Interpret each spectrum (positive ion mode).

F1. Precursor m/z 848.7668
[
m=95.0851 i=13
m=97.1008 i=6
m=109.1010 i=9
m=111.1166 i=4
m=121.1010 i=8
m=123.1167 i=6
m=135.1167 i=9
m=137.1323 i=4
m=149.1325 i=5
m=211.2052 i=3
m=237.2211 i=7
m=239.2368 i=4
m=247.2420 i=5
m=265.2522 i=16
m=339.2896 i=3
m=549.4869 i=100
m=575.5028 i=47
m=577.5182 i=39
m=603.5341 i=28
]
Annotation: Level 3: TG 50:2 | C53H98O6 | [M+NH4]+. Observed at 1647 s.
Peaks:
- 95.0851: C7H11+
- 97.1008: C7H13+
- 109.1010: C8H13+
- 111.1166: C8H15+
- 121.1010: C9H13+
- 123.1167: C9H15+
- 135.1167: C10H15+
- 149.1325: C11H17+
- 237.2211: C16H29O+
- 239.2368: C16H31O+
- 247.2420: C18H31+
- 265.2522: C18H33O+
- 549.4869: C35H65O4+
- 575.5028: C37H67O4+
- 577.5182: C37H69O4+
- 603.5341: C39H71O4+

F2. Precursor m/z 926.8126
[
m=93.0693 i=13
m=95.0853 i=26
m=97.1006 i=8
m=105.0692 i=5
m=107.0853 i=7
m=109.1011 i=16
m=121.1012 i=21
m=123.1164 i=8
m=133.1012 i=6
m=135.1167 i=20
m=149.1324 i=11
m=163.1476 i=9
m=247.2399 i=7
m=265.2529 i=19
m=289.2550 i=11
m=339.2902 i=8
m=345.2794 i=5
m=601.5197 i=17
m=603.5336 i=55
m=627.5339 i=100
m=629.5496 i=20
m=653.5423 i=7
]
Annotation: Lipid: TG 56:5 (C59H104O6, [M+NH4]+). Sum composition; the individual chains are not resolved. Observed at 1661 s.
Peaks:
- 93.0693: C7H9+
- 95.0853: C7H11+
- 97.1006: C7H13+
- 105.0692: C8H9+
- 107.0853: C8H11+
- 109.1011: C8H13+
- 121.1012: C9H13+
- 123.1164: C9H15+
- 133.1012: C10H13+
- 135.1167: C10H15+
- 149.1324: C11H17+
- 163.1476: C12H19+
- 265.2529: C18H33O+
- 339.2902: C21H39O3+
- 345.2794: C23H37O2+
- 601.5197: C39H69O4+
- 603.5336: C39H71O4+
- 627.5339: C41H71O4+
- 629.5496: C41H73O4+

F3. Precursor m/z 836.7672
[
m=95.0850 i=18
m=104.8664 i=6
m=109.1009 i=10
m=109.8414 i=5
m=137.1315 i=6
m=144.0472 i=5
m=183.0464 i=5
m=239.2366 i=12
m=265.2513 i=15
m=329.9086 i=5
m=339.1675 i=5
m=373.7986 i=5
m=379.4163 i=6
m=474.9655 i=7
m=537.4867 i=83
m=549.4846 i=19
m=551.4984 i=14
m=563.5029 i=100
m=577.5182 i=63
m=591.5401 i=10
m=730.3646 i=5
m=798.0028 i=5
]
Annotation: [M+NH4]+ of TG 49:1, C52H98O6 (rule-based lipid annotation). Observed at 1664 s.
Peaks:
- 95.0850: C7H11+
- 109.1009: C8H13+
- 137.1315: C10H17+
- 239.2366: C16H31O+
- 265.2513: C18H33O+
- 537.4867: C34H65O4+
- 563.5029: C36H67O4+
- 577.5182: C37H69O4+

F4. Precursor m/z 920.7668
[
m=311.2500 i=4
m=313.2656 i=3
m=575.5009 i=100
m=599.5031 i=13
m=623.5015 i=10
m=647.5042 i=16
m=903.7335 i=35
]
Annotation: Ion C59H102NO6+, likely [M+NH4]+ of C59H98O6; structure open. (p = 0.92). Observed at 1608 s.
Peaks:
- 575.5009: C37H67O4+
- 599.5031: C39H67O4+
- 623.5015: C41H67O4+
- 647.5042: C43H67O4+

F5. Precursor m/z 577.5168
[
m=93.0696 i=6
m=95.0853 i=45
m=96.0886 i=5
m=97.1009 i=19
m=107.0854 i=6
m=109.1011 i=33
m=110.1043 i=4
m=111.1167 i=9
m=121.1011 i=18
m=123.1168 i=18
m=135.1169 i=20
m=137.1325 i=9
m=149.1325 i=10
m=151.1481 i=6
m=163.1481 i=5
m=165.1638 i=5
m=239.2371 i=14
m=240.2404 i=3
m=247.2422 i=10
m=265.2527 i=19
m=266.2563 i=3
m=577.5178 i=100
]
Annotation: Ion formula C37H69O4+; adduct and structure open. Class: Glycerolipids. (p = 1.00). Observed at 1654 s.
Peaks:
- 93.0696: C7H9+
- 95.0853: C7H11+
- 97.1009: C7H13+
- 107.0854: C8H11+
- 109.1011: C8H13+
- 111.1167: C8H15+
- 121.1011: C9H13+
- 123.1168: C9H15+
- 135.1169: C10H15+
- 137.1325: C10H17+
- 149.1325: C11H17+
- 151.1481: C11H19+
- 163.1481: C12H19+
- 165.1638: C12H21+
- 239.2371: C16H31O+
- 247.2422: C18H31+
- 265.2527: C18H33O+
- 577.5178: precursor

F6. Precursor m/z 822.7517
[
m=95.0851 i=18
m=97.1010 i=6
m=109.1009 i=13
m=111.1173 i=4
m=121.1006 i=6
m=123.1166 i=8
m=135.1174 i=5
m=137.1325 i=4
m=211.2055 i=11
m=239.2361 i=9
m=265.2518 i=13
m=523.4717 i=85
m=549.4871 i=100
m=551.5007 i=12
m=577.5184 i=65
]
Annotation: Level 3: TG 48:1 | C51H96O6 | [M+NH4]+. Observed at 1648 s.
Peaks:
- 95.0851: C7H11+
- 97.1010: C7H13+
- 109.1009: C8H13+
- 121.1006: C9H13+
- 123.1166: C9H15+
- 135.1174: C10H15+
- 137.1325: C10H17+
- 211.2055: C14H27O+
- 239.2361: C16H31O+
- 265.2518: C18H33O+
- 523.4717: C33H63O4+
- 549.4871: C35H65O4+
- 551.5007: C35H67O4+
- 577.5184: C37H69O4+

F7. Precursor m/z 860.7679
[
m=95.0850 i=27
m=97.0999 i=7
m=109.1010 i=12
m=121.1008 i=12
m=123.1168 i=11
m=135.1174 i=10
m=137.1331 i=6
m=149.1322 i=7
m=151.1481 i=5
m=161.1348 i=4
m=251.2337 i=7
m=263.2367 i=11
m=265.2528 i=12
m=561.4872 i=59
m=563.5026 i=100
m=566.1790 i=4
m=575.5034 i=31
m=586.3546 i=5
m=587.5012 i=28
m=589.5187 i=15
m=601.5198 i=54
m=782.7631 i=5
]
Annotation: Lipid: TG 51:3 (C54H98O6, [M+NH4]+). Observed at 1638 s.
Peaks:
- 95.0850: C7H11+
- 109.1010: C8H13+
- 121.1008: C9H13+
- 123.1168: C9H15+
- 135.1174: C10H15+
- 137.1331: C10H17+
- 149.1322: C11H17+
- 151.1481: C11H19+
- 263.2367: C18H31O+
- 265.2528: C18H33O+
- 561.4872: C36H65O4+
- 563.5026: C36H67O4+
- 575.5034: C37H67O4+
- 587.5012: C38H67O4+
- 589.5187: C38H69O4+
- 601.5198: C39H69O4+

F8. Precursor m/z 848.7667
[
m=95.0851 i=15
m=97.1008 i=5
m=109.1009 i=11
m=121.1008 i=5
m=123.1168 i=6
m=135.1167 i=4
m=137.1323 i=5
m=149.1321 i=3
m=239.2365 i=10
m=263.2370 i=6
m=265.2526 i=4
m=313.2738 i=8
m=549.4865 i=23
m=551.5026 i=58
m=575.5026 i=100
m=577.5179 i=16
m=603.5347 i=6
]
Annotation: Level 3: TG 50:2 | C53H98O6 | [M+NH4]+. Sum composition; the individual chains are not resolved. Observed at 1659 s.
Peaks:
- 95.0851: C7H11+
- 97.1008: C7H13+
- 109.1009: C8H13+
- 121.1008: C9H13+
- 123.1168: C9H15+
- 135.1167: C10H15+
- 137.1323: C10H17+
- 239.2365: C16H31O+
- 263.2370: C18H31O+
- 313.2738: C19H37O3+
- 549.4865: C35H65O4+
- 551.5026: C35H67O4+
- 575.5026: C37H67O4+
- 577.5179: C37H69O4+
- 603.5347: C39H71O4+

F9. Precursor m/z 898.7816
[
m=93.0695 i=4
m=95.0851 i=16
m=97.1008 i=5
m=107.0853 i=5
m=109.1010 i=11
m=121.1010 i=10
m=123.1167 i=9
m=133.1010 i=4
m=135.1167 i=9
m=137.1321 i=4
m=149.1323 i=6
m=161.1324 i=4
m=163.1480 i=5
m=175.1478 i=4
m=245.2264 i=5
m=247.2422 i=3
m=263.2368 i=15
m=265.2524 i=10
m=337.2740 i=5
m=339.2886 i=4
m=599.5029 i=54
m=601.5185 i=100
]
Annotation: Level 3: TG 54:5 | C57H100O6 | [M+NH4]+. Observed at 1628 s.
Peaks:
- 93.0695: C7H9+
- 95.0851: C7H11+
- 97.1008: C7H13+
- 107.0853: C8H11+
- 109.1010: C8H13+
- 121.1010: C9H13+
- 123.1167: C9H15+
- 135.1167: C10H15+
- 137.1321: C10H17+
- 149.1323: C11H17+
- 161.1324: C12H17+
- 163.1480: C12H19+
- 245.2264: C18H29+
- 263.2368: C18H31O+
- 265.2524: C18H33O+
- 337.2740: C21H37O3+
- 339.2886: C21H39O3+
- 599.5029: C39H67O4+
- 601.5185: C39H69O4+

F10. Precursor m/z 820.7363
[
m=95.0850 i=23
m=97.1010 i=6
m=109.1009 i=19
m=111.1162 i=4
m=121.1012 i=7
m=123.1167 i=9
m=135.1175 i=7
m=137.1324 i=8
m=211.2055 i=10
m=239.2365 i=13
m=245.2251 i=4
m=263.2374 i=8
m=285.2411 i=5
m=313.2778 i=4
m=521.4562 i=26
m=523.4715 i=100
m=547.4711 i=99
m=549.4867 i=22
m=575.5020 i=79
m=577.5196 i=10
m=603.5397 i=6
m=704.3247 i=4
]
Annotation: triacylglycerol; TG 48:2; C51H94O6; [M+NH4]+. Observed at 1626 s.
Peaks:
- 95.0850: C7H11+
- 97.1010: C7H13+
- 109.1009: C8H13+
- 121.1012: C9H13+
- 123.1167: C9H15+
- 135.1175: C10H15+
- 137.1324: C10H17+
- 211.2055: C14H27O+
- 239.2365: C16H31O+
- 263.2374: C18H31O+
- 285.2411: C17H33O3+
- 521.4562: C33H61O4+
- 523.4715: C33H63O4+
- 547.4711: C35H63O4+
- 549.4867: C35H65O4+
- 575.5020: C37H67O4+
- 577.5196: C37H69O4+

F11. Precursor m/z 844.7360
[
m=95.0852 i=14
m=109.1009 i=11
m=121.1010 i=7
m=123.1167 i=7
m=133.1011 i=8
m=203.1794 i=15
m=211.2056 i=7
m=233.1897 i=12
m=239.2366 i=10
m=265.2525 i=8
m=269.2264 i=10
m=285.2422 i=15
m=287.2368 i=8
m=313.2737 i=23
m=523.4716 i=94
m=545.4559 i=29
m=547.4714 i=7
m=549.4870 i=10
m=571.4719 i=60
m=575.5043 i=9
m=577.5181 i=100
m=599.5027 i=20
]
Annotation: triacylglycerol; TG 50:4; C53H94O6; [M+NH4]+. Observed at 1620 s.
Peaks:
- 95.0852: C7H11+
- 109.1009: C8H13+
- 121.1010: C9H13+
- 123.1167: C9H15+
- 133.1011: C10H13+
- 203.1794: C15H23+
- 211.2056: C14H27O+
- 233.1897: C16H25O+
- 239.2366: C16H31O+
- 265.2525: C18H33O+
- 269.2264: C20H29+
- 285.2422: C17H33O3+
- 287.2368: C20H31O+
- 313.2737: C19H37O3+
- 523.4716: C33H63O4+
- 545.4559: C35H61O4+
- 547.4714: C35H63O4+
- 549.4870: C35H65O4+
- 571.4719: C37H63O4+
- 575.5043: C37H67O4+
- 577.5181: C37H69O4+
- 599.5027: C39H67O4+

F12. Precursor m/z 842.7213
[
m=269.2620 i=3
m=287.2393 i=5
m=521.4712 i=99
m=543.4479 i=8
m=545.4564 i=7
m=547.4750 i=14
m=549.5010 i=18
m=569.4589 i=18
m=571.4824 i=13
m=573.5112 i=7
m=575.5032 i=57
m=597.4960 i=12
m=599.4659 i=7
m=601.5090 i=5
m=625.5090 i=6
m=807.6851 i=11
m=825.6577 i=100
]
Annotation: [M+NH4]+ of TG 50:5, C53H92O6 (rule-based lipid annotation). Observed at 1584 s.
Peaks:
- 521.4712: C37H61O+
- 545.4564: C35H61O4+
- 549.5010: C39H65O+
- 575.5032: C37H67O4+
- 599.4659: C38H63O5+
- 807.6851: C53H91O5+ (H2O + NH3 lost)

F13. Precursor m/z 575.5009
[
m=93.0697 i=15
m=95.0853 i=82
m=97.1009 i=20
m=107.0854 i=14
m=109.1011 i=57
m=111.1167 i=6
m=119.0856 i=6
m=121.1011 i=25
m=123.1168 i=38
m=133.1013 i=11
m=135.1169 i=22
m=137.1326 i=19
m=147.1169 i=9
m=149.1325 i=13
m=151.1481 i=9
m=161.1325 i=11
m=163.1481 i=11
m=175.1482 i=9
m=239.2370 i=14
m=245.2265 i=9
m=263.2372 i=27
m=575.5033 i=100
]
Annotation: Ion C37H67O4+, likely [M+H-H2O]+ of C37H68O5; structure open. (p = 0.95). Observed at 1630 s.
Peaks:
- 93.0697: C7H9+
- 95.0853: C7H11+
- 97.1009: C7H13+
- 107.0854: C8H11+
- 109.1011: C8H13+
- 111.1167: C8H15+
- 119.0856: C9H11+
- 121.1011: C9H13+
- 123.1168: C9H15+
- 133.1013: C10H13+
- 135.1169: C10H15+
- 137.1326: C10H17+
- 147.1169: C11H15+
- 149.1325: C11H17+
- 151.1481: C11H19+
- 161.1325: C12H17+
- 163.1481: C12H19+
- 175.1482: C13H19+
- 239.2370: C16H31O+
- 245.2265: C18H29+
- 263.2372: C18H31O+
- 575.5033: precursor

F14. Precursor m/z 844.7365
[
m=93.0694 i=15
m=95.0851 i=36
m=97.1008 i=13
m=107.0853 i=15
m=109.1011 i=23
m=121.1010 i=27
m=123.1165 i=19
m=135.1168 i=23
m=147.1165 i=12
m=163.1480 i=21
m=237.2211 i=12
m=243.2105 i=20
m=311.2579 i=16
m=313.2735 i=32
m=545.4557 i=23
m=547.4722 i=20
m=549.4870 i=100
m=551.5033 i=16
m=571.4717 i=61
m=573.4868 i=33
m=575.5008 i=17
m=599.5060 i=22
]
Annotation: Level 3: TG 50:4 | C53H94O6 | [M+NH4]+. Only the total of carbons and double bonds is known. Observed at 1610 s.
Peaks:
- 93.0694: C7H9+
- 95.0851: C7H11+
- 97.1008: C7H13+
- 107.0853: C8H11+
- 109.1011: C8H13+
- 121.1010: C9H13+
- 123.1165: C9H15+
- 135.1168: C10H15+
- 147.1165: C11H15+
- 163.1480: C12H19+
- 237.2211: C16H29O+
- 243.2105: C18H27+
- 311.2579: C19H35O3+
- 313.2735: C19H37O3+
- 545.4557: C35H61O4+
- 547.4722: C35H63O4+
- 549.4870: C35H65O4+
- 551.5033: C35H67O4+
- 571.4717: C37H63O4+
- 573.4868: C37H65O4+
- 575.5008: C37H67O4+

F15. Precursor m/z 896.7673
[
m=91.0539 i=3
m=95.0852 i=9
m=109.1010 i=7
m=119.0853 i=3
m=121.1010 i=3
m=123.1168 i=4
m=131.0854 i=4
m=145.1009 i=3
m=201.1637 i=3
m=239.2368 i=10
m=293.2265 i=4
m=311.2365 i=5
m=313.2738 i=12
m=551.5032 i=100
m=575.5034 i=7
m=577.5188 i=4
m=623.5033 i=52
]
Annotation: [M+NH4]+ of TG 54:6, C57H98O6 (rule-based lipid annotation). Observed at 1635 s.
Peaks:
- 95.0852: C7H11+
- 109.1010: C8H13+
- 123.1168: C9H15+
- 131.0854: C10H11+
- 239.2368: C16H31O+
- 293.2265: C22H29+
- 311.2365: C22H31O+
- 313.2738: C19H37O3+
- 551.5032: C35H67O4+
- 575.5034: C37H67O4+
- 577.5188: C37H69O4+
- 623.5033: C41H67O4+

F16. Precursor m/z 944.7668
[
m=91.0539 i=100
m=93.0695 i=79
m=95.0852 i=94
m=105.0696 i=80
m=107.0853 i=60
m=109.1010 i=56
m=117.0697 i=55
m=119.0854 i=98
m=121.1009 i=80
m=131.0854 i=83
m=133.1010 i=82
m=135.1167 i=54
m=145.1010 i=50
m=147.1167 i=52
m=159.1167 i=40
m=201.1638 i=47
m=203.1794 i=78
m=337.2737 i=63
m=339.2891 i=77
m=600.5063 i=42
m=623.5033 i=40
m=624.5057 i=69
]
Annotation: Ion C61H102NO6+, likely [M+NH4]+ of C61H98O6; structure open. (p = 0.98). Observed at 1586 s.
Peaks:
- 91.0539: C7H7+
- 93.0695: C7H9+
- 95.0852: C7H11+
- 105.0696: C8H9+
- 107.0853: C8H11+
- 109.1010: C8H13+
- 117.0697: C9H9+
- 119.0854: C9H11+
- 121.1009: C9H13+
- 131.0854: C10H11+
- 133.1010: C10H13+
- 135.1167: C10H15+
- 145.1010: C11H13+
- 147.1167: C11H15+
- 159.1167: C12H15+
- 201.1638: C15H21+
- 203.1794: C15H23+
- 337.2737: C21H37O3+
- 339.2891: C21H39O3+
- 623.5033: C41H67O4+

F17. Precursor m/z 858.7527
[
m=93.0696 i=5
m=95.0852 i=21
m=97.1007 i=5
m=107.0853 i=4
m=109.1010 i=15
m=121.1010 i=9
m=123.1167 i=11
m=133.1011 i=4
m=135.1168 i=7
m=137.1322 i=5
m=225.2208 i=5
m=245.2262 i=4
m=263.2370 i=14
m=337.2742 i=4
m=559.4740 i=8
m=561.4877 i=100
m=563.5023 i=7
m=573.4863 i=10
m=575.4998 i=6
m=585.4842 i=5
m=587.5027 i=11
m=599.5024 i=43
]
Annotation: Lipid: TG 51:4 (C54H96O6, [M+NH4]+). Observed at 1612 s.
Peaks:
- 93.0696: C7H9+
- 95.0852: C7H11+
- 97.1007: C7H13+
- 107.0853: C8H11+
- 109.1010: C8H13+
- 121.1010: C9H13+
- 123.1167: C9H15+
- 133.1011: C10H13+
- 135.1168: C10H15+
- 137.1322: C10H17+
- 225.2208: C15H29O+
- 245.2262: C18H29+
- 263.2370: C18H31O+
- 337.2742: C21H37O3+
- 559.4740: C36H63O4+
- 561.4877: C36H65O4+
- 563.5023: C36H67O4+
- 573.4863: C37H65O4+
- 587.5027: C38H67O4+
- 599.5024: C39H67O4+

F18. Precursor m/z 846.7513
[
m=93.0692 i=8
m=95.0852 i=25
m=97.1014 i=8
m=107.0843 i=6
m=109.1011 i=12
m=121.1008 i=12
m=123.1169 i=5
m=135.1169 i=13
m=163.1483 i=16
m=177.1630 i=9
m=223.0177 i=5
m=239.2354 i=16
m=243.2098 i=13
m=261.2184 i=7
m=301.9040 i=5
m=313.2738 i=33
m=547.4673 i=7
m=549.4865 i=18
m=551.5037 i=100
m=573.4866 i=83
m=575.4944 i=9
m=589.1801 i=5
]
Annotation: Level 3: TG 50:3 | C53H96O6 | [M+NH4]+. Observed at 1637 s.
Peaks:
- 93.0692: C7H9+
- 95.0852: C7H11+
- 97.1014: C7H13+
- 109.1011: C8H13+
- 121.1008: C9H13+
- 123.1169: C9H15+
- 135.1169: C10H15+
- 163.1483: C12H19+
- 177.1630: C13H21+
- 243.2098: C18H27+
- 313.2738: C19H37O3+
- 549.4865: C35H65O4+
- 551.5037: C35H67O4+
- 573.4866: C37H65O4+

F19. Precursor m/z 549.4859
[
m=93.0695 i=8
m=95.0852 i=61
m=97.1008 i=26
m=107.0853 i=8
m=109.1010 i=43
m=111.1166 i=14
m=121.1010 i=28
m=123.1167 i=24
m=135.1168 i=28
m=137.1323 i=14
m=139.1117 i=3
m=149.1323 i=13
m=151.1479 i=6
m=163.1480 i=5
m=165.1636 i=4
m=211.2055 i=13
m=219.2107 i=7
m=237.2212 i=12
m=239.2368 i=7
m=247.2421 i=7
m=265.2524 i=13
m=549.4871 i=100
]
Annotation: Ion formula C35H65O4+; adduct and structure open. (p = 0.99). Observed at 1652 s.
Peaks:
- 93.0695: C7H9+
- 95.0852: C7H11+
- 97.1008: C7H13+
- 107.0853: C8H11+
- 109.1010: C8H13+
- 111.1166: C8H15+
- 121.1010: C9H13+
- 123.1167: C9H15+
- 135.1168: C10H15+
- 137.1323: C10H17+
- 139.1117: C9H15O+
- 149.1323: C11H17+
- 151.1479: C11H19+
- 163.1480: C12H19+
- 165.1636: C12H21+
- 211.2055: C14H27O+
- 219.2107: C16H27+
- 237.2212: C16H29O+
- 239.2368: C16H31O+
- 247.2421: C18H31+
- 265.2524: C18H33O+
- 549.4871: precursor

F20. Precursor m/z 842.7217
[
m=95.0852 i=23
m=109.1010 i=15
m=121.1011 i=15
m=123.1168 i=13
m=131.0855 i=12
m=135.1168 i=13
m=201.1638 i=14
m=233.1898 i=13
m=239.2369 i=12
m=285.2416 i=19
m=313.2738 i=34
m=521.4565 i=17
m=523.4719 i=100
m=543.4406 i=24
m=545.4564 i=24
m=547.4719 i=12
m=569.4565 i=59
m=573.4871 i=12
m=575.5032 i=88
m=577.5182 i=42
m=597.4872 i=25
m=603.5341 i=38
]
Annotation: Lipid: TG 50:5 (C53H92O6, [M+NH4]+). Observed at 1595 s.
Peaks:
- 95.0852: C7H11+
- 109.1010: C8H13+
- 121.1011: C9H13+
- 123.1168: C9H15+
- 131.0855: C10H11+
- 135.1168: C10H15+
- 201.1638: C15H21+
- 233.1898: C16H25O+
- 239.2369: C16H31O+
- 285.2416: C17H33O3+
- 313.2738: C19H37O3+
- 521.4565: C33H61O4+
- 523.4719: C33H63O4+
- 543.4406: C35H59O4+
- 545.4564: C35H61O4+
- 547.4719: C35H63O4+
- 569.4565: C37H61O4+
- 573.4871: C37H65O4+
- 575.5032: C37H67O4+
- 577.5182: C37H69O4+
- 597.4872: C39H65O4+
- 603.5341: C39H71O4+

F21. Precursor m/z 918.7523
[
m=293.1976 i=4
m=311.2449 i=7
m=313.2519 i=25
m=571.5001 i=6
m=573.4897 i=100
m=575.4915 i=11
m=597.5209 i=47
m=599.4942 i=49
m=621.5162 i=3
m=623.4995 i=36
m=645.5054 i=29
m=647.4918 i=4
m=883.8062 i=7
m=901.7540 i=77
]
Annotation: Ion formula C59H100NO6+; adduct and structure open. (p = 0.98). Observed at 1588 s.
Peaks:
- 313.2519: C22H33O+
- 901.7540: C59H99NO5+•

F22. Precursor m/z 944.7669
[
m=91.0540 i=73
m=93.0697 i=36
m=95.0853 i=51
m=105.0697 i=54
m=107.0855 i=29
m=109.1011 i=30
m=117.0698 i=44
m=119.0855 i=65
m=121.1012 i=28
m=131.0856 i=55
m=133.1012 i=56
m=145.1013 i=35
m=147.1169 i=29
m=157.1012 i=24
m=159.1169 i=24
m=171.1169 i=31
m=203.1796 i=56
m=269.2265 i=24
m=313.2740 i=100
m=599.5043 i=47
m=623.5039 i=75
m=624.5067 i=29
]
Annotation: triacylglycerol; TG 58:10; C61H98O6; [M+NH4]+. Sum composition; the individual chains are not resolved. Observed at 1600 s.
Peaks:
- 91.0540: C7H7+
- 93.0697: C7H9+
- 95.0853: C7H11+
- 105.0697: C8H9+
- 107.0855: C8H11+
- 109.1011: C8H13+
- 117.0698: C9H9+
- 119.0855: C9H11+
- 121.1012: C9H13+
- 131.0856: C10H11+
- 133.1012: C10H13+
- 145.1013: C11H13+
- 147.1169: C11H15+
- 157.1012: C12H13+
- 159.1169: C12H15+
- 171.1169: C13H15+
- 203.1796: C15H23+
- 269.2265: C20H29+
- 313.2740: C19H37O3+
- 599.5043: C39H67O4+
- 623.5039: C41H67O4+

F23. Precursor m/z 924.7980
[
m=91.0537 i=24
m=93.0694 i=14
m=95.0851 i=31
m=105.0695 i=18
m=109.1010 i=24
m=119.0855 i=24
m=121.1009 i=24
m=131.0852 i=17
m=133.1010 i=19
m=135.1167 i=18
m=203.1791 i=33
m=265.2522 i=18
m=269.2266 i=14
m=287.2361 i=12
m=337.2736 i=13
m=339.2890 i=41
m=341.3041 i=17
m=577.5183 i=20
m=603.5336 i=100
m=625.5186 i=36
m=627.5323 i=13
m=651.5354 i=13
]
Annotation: triacylglycerol; TG 56:6; C59H102O6; [M+NH4]+. Sum composition; the individual chains are not resolved. Observed at 1650 s.
Peaks:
- 91.0537: C7H7+
- 93.0694: C7H9+
- 95.0851: C7H11+
- 105.0695: C8H9+
- 109.1010: C8H13+
- 119.0855: C9H11+
- 121.1009: C9H13+
- 131.0852: C10H11+
- 133.1010: C10H13+
- 135.1167: C10H15+
- 203.1791: C15H23+
- 265.2522: C18H33O+
- 269.2266: C20H29+
- 287.2361: C20H31O+
- 337.2736: C21H37O3+
- 339.2890: C21H39O3+
- 341.3041: C21H41O3+
- 577.5183: C37H69O4+
- 603.5336: C39H71O4+
- 625.5186: C41H69O4+
- 627.5323: C41H71O4+
- 651.5354: C43H71O4+

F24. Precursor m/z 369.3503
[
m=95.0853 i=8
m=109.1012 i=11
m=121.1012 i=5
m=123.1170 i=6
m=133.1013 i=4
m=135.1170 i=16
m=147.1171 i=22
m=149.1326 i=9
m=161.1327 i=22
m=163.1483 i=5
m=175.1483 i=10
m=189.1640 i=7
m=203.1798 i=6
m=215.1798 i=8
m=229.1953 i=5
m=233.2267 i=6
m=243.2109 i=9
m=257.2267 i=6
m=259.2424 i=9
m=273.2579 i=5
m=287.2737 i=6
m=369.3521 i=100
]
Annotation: Ion formula C27H45+; adduct and structure open. (p = 1.00). Observed at 1648 s.
Peaks:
- 95.0853: C7H11+
- 109.1012: C8H13+
- 121.1012: C9H13+
- 123.1170: C9H15+
- 133.1013: C10H13+
- 135.1170: C10H15+
- 147.1171: C11H15+
- 149.1326: C11H17+
- 161.1327: C12H17+
- 163.1483: C12H19+
- 175.1483: C13H19+
- 189.1640: C14H21+
- 203.1798: C15H23+
- 215.1798: C16H23+
- 229.1953: C17H25+
- 233.2267: C17H29+
- 243.2109: C18H27+
- 257.2267: C19H29+
- 259.2424: C19H31+
- 273.2579: C20H33+ (C7H12 lost)
- 287.2737: C21H35+ (C6H10 lost)
- 369.3521: precursor

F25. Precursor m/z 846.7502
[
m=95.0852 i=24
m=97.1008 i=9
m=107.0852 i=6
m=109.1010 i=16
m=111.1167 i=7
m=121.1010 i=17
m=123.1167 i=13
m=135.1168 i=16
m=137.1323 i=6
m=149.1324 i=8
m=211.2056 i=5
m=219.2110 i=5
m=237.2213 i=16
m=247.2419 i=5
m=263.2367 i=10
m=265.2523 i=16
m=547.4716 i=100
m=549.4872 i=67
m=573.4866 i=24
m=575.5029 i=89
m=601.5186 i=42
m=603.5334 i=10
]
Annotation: triacylglycerol; TG 50:3; C53H96O6; [M+NH4]+. Observed at 1620 s.
Peaks:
- 95.0852: C7H11+
- 97.1008: C7H13+
- 107.0852: C8H11+
- 109.1010: C8H13+
- 111.1167: C8H15+
- 121.1010: C9H13+
- 123.1167: C9H15+
- 135.1168: C10H15+
- 137.1323: C10H17+
- 149.1324: C11H17+
- 211.2056: C14H27O+
- 219.2110: C16H27+
- 237.2213: C16H29O+
- 247.2419: C18H31+
- 263.2367: C18H31O+
- 265.2523: C18H33O+
- 547.4716: C35H63O4+
- 549.4872: C35H65O4+
- 573.4866: C37H65O4+
- 575.5029: C37H67O4+
- 601.5186: C39H69O4+
- 603.5334: C39H71O4+

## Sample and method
Organism or sample type: Homo sapiens
Preparation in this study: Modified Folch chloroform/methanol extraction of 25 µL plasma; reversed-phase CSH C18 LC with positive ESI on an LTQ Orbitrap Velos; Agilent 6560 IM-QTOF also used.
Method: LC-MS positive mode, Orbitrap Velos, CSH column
Material: plasma
Extract: modified Folch chloroform/methanol
Study: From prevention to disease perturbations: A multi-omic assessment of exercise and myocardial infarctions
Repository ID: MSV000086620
